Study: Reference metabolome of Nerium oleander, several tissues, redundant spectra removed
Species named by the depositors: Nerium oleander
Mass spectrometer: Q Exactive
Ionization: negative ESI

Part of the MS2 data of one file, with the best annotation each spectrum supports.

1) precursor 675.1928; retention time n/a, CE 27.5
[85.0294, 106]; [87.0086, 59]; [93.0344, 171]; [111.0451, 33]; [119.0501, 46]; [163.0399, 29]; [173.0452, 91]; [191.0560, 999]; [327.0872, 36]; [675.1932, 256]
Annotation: Likely formula C32H36O16 ([M-H]-, ion C32H35O16-).
Annotated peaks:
85.0294: C4H5O2-
87.0086: C3H3O3-
93.0344: C6H5O-
119.0501: C8H7O-
173.0452: C7H9O5-
191.0560: C7H11O6-
675.1932: C32H35O16- (precursor)
Candidates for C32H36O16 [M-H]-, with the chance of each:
O=C(OC1CC(O)(C(=O)O)CC(O)C1O)C1C(c2ccc(O)cc2)C(C(=O)OC2CC(O)(C(=O)O)CC(O)C2O)C1c1ccc(O)cc1 (in silico), p=15%
none of these, p=85%

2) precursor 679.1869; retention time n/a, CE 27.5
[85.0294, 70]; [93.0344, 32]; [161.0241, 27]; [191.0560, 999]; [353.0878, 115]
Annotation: Likely formula C31H36O17 ([M-H]-, ion C31H35O17-). Likely class: Organooxygen compounds.
Annotated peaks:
85.0294: C4H5O2-
191.0560: C7H11O6-
353.0878: C16H17O9-

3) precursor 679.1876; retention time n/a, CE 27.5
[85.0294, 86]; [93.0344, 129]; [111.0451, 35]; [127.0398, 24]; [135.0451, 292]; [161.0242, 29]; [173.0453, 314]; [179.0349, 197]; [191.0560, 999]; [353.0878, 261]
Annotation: Likely formula C31H36O17 ([M-H]-, ion C31H35O17-).
Annotated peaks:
85.0294: C4H5O2-
93.0344: C6H5O-
135.0451: C8H7O2-
173.0453: C7H9O5-
179.0349: C9H7O4-
191.0560: C7H11O6-
353.0878: C16H17O9-

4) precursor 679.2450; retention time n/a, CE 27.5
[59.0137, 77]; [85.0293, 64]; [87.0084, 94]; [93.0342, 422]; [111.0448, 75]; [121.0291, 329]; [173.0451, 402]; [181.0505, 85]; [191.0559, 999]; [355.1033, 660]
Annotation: Precursor ion composition C29H43O18-; no structure assigned.
Annotated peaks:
59.0137: C2H3O2-
85.0293: C4H5O2-
87.0084: C3H3O3-
93.0342: C6H5O-
111.0448: C6H7O2-
121.0291: C7H5O2-
173.0451: C7H9O5-
181.0505: C9H9O4-
191.0559: C7H11O6-
355.1033: C16H19O9-

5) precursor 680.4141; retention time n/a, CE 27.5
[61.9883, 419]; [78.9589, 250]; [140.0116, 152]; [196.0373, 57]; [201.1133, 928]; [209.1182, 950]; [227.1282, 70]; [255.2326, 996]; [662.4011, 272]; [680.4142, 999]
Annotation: Composition C33H63NO11P-; not identified further. Likely class: Glycerophospholipids.
Annotated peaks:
78.9589: O3P-
140.0116: C2H7NO4P-
196.0373: C5H11NO5P-
201.1133: C10H17O4-
209.1182: C12H17O3-
227.1282: C12H19O4-
255.2326: C16H31O2-
662.4011: C33H61NO10P-
680.4142: C33H63NO11P- (precursor)

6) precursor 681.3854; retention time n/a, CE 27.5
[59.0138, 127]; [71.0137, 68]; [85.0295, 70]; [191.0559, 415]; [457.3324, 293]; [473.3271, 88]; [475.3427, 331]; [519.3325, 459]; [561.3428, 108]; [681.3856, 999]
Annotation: Likely formula C36H58O12 ([M-H]-, ion C36H57O12-).
Annotated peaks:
59.0138: C2H3O2-
71.0137: C3H3O2-
85.0295: C4H5O2-
191.0559: C7H11O6-
457.3324: C29H45O4-
473.3271: C29H45O5-
475.3427: C29H47O5-
519.3325: C30H47O7-
561.3428: C32H49O8-
681.3856: C36H57O12- (precursor)

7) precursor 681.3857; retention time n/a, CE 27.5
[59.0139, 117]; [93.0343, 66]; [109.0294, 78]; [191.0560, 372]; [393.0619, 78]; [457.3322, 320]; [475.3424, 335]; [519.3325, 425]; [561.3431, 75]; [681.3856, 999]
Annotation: Likely formula C36H58O12 ([M-H]-, ion C36H57O12-).
Annotated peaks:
59.0139: C2H3O2-
93.0343: C6H5O-
109.0294: C6H5O2-
191.0560: C7H11O6-
457.3322: C29H45O4-
475.3424: C29H47O5-
519.3325: C30H47O7-
561.3431: C32H49O8-
681.3856: C36H57O12- (precursor)

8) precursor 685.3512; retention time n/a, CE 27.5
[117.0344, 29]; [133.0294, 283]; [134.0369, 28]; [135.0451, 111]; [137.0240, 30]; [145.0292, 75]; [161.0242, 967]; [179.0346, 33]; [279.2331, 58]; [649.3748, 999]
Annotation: Likely formula C39H54O8 ([M+Cl]-, ion C39H54ClO8-).
Annotated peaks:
133.0294: C8H5O2-
135.0451: C8H7O2-
145.0292: C9H5O2-
161.0242: C9H5O3-
279.2331: C18H31O2-
649.3748: C39H53O8-
